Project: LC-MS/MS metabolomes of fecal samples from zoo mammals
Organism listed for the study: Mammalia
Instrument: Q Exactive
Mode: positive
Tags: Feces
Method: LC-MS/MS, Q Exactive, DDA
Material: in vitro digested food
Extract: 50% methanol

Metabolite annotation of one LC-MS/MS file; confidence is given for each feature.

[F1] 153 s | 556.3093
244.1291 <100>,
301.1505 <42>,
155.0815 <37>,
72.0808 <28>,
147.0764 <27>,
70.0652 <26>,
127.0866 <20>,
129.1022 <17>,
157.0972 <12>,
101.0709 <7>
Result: Ion C24H42N7O8+, likely [M+H]+ of C24H41N7O8; structure open. Estimated probability 0.95.
Peak formulas, by exact mass: 301.1505 C12H21N4O5+; 244.1291 C10H18N3O4+; 157.0972 C7H13N2O2+; 155.0815 C7H11N2O2+; 147.0764 C5H11N2O3+; 129.1022 C6H13N2O+; 127.0866 C6H11N2O+; 101.0709 C4H9N2O+; 72.0808 C4H10N+; 70.0652 C4H8N+

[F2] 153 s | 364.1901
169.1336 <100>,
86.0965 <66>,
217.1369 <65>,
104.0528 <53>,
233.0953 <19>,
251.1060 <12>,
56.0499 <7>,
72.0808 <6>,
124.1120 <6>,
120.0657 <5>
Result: Ion C15H30N3O5S+, likely [M+H]+ of C15H29N3O5S; structure open. Estimated probability 0.99.
Peak formulas, by exact mass: 251.1060 C9H19N2O4S+; 233.0953 C9H17N2O3S+; 217.1369 C10H21N2OS+; 169.1336 C9H17N2O+; 124.1120 C8H14N+; 120.0657 C4H10NO3+; 104.0528 C4H10NS+; 86.0965 C5H12N+; 72.0808 C4H10N+; 56.0499 C3H6N+

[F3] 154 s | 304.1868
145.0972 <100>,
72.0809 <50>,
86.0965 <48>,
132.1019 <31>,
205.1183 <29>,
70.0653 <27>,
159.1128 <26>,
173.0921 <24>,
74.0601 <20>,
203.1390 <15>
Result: Ion C13H26N3O5+, likely [M+H]+ of C13H25N3O5; structure open. Estimated probability 0.95.
Ranked candidates for C13H25N3O5 [M+H]+: Thr-Ala-Ile, CCC(C)C(NC(=O)C(C)NC(=O)C(N)C(C)O)C(=O)O: 7%; Thr-Ala-Leu, CC(C)CC(NC(=O)C(C)NC(=O)C(N)C(C)O)C(=O)O: 3%; not listed: 90%
Peak formulas, by exact mass: 205.1183 C8H17N2O4+ (C5H9NO lost); 203.1390 C9H19N2O3+; 173.0921 C7H13N2O3+; 159.1128 C7H15N2O2+; 145.0972 C6H13N2O2+; 132.1019 C6H14NO2+; 86.0965 C5H12N+; 74.0601 C3H8NO+; 72.0809 C4H10N+; 70.0653 C4H8N+

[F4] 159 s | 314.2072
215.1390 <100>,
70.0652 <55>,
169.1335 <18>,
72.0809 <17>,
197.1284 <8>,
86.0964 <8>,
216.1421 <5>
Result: Ion C15H28N3O4+, likely [M+H]+ of C15H27N3O4; structure open. Likely class: Carboxylic acids and derivatives. Estimated probability 0.98.
Ranked candidates for C15H27N3O4 [M+H]+: Val-Pro-Val, CC(C)C(N)C(=O)N1CCCC1C(=O)NC(C(=O)O)C(C)C: 22%; Pro-Val-Val, CC(C)C(NC(=O)C(NC(=O)C1CCCN1)C(C)C)C(=O)O: 8%; Val-Val-Pro, CC(C)C(N)C(=O)NC(C(=O)N1CCCC1C(=O)O)C(C)C: 6%; not listed: 64%
Peak formulas, by exact mass: 215.1390 C10H19N2O3+ (C5H9NO lost); 197.1284 C10H17N2O2+; 169.1335 C9H17N2O+; 86.0964 C5H12N+; 72.0809 C4H10N+; 70.0652 C4H8N+

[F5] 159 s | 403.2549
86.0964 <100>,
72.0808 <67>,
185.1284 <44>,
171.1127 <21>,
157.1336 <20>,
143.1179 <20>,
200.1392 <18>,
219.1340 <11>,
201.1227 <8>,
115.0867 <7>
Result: Ion C18H35N4O6+, likely [M+H]+ of C18H34N4O6; structure open. Estimated probability 0.97.
Peak formulas, by exact mass: 219.1340 C9H19N2O4+; 201.1227 C9H17N2O3+; 200.1392 C9H18N3O2+; 185.1284 C9H17N2O2+; 171.1127 C8H15N2O2+; 157.1336 C8H17N2O+; 143.1179 C7H15N2O+; 115.0867 C5H11N2O+; 86.0964 C5H12N+; 72.0808 C4H10N+

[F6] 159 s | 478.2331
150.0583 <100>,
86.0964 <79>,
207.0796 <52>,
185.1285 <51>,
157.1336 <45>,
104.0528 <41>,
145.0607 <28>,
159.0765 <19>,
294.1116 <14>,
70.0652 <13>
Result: Ion C19H36N5O7S+, likely [M+H]+ of C19H35N5O7S; structure open. Likely class: Polypeptides. Estimated probability 0.99.
Ranked candidates for C19H35N5O7S [M+H]+: CSCCC(NC(=O)CNC(=O)C(CO)NC(=O)C(C)NC(=O)C(N)CC(C)C)C(=O)O (in silico): 10%; not listed: 90%
Peak formulas, by exact mass: 294.1116 C10H20N3O5S+; 185.1285 C9H17N2O2+; 159.0765 C6H11N2O3+; 157.1336 C8H17N2O+; 150.0583 C5H12NO2S+; 145.0607 C5H9N2O3+; 104.0528 C4H10NS+; 86.0964 C5H12N+; 70.0652 C4H8N+

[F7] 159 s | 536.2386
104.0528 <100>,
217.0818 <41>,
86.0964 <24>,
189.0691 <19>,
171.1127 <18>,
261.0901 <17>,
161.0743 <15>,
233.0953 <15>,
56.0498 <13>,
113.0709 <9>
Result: Ion C21H38N5O9S+, likely [M+H]+ of C21H37N5O9S; structure open. Estimated probability 0.98.
Peak formulas, by exact mass: 217.0818 C8H13N2O5+; 171.1127 C8H15N2O2+; 161.0743 C6H13N2OS+; 113.0709 C5H9N2O+; 104.0528 C4H10NS+; 86.0964 C5H12N+; 56.0498 C3H6N+

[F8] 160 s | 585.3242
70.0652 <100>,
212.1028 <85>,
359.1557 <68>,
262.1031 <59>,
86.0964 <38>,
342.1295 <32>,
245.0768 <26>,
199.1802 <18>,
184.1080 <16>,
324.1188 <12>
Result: Ion C26H45N6O9+, likely [M+H]+ of C26H44N6O9; structure open. Estimated probability 1.00.
Peak formulas, by exact mass: 359.1557 C14H23N4O7+; 342.1295 C14H20N3O7+; 324.1188 C14H18N3O6+; 262.1031 C9H16N3O6+; 245.0768 C9H13N2O6+; 212.1028 C9H14N3O3+; 199.1802 C11H23N2O+; 184.1080 C8H14N3O2+; 86.0964 C5H12N+; 70.0652 C4H8N+

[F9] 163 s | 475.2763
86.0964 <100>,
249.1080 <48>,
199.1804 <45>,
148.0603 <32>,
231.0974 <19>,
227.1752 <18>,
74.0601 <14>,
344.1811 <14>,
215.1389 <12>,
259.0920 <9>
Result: Ion C21H39N4O8+, likely [M+H]+ of C21H38N4O8; structure open. Estimated probability 1.00.
Ranked candidates for C21H38N4O8 [M+H]+: CCC(C)C(N)C(=O)NC(CC(C)C)C(=O)NC(C(=O)NC(CCC(=O)O)C(=O)O)C(C)O: 14%; CCC(C)C(N)C(=O)NC(C(=O)NC(C(=O)NC(CCC(=O)O)C(=O)O)C(C)O)C(C)CC (in silico): 8%; CCC(C)C(NC(=O)C(N)CC(C)C)C(=O)NC(C(=O)NC(CCC(=O)O)C(=O)O)C(C)O (in silico): 3%; not listed: 75%
Peak formulas, by exact mass: 344.1811 C15H26N3O6+; 259.0920 C10H15N2O6+; 249.1080 C9H17N2O6+; 231.0974 C9H15N2O5+; 227.1752 C12H23N2O2+; 215.1389 C10H19N2O3+; 199.1804 C11H23N2O+; 148.0603 C5H10NO4+; 86.0964 C5H12N+; 74.0601 C3H8NO+

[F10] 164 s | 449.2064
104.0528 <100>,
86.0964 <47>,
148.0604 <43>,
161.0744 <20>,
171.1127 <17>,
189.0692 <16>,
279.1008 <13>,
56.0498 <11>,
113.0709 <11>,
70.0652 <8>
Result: Ion C18H33N4O7S+, likely [M+H]+ of C18H32N4O7S; structure open. Estimated probability 0.99.
Peak formulas, by exact mass: 279.1008 C10H19N2O5S+; 171.1127 C8H15N2O2+; 161.0744 C6H13N2OS+; 148.0604 C5H10NO4+; 113.0709 C5H9N2O+; 104.0528 C4H10NS+; 86.0964 C5H12N+; 70.0652 C4H8N+; 56.0498 C3H6N+

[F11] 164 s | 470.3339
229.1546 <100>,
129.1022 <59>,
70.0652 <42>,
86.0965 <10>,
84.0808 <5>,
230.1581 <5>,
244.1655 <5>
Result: Composition C23H44N5O5+; not identified further. Estimated probability 1.00.
Peak formulas, by exact mass: 244.1655 C11H22N3O3+; 229.1546 C11H21N2O3+; 129.1022 C6H13N2O+; 86.0965 C5H12N+; 84.0808 C5H10N+; 70.0652 C4H8N+

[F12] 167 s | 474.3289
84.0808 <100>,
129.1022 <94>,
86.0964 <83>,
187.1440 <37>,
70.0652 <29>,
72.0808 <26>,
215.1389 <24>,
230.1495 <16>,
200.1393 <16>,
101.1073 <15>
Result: Ion C22H44N5O6+, likely [M+H]+ of C22H43N5O6; structure open. Estimated probability 0.93.
Peak formulas, by exact mass: 230.1495 C10H20N3O3+; 215.1389 C10H19N2O3+; 200.1393 C9H18N3O2+; 187.1440 C9H19N2O2+; 129.1022 C6H13N2O+; 101.1073 C5H13N2+; 86.0964 C5H12N+; 84.0808 C5H10N+; 72.0808 C4H10N+; 70.0652 C4H8N+
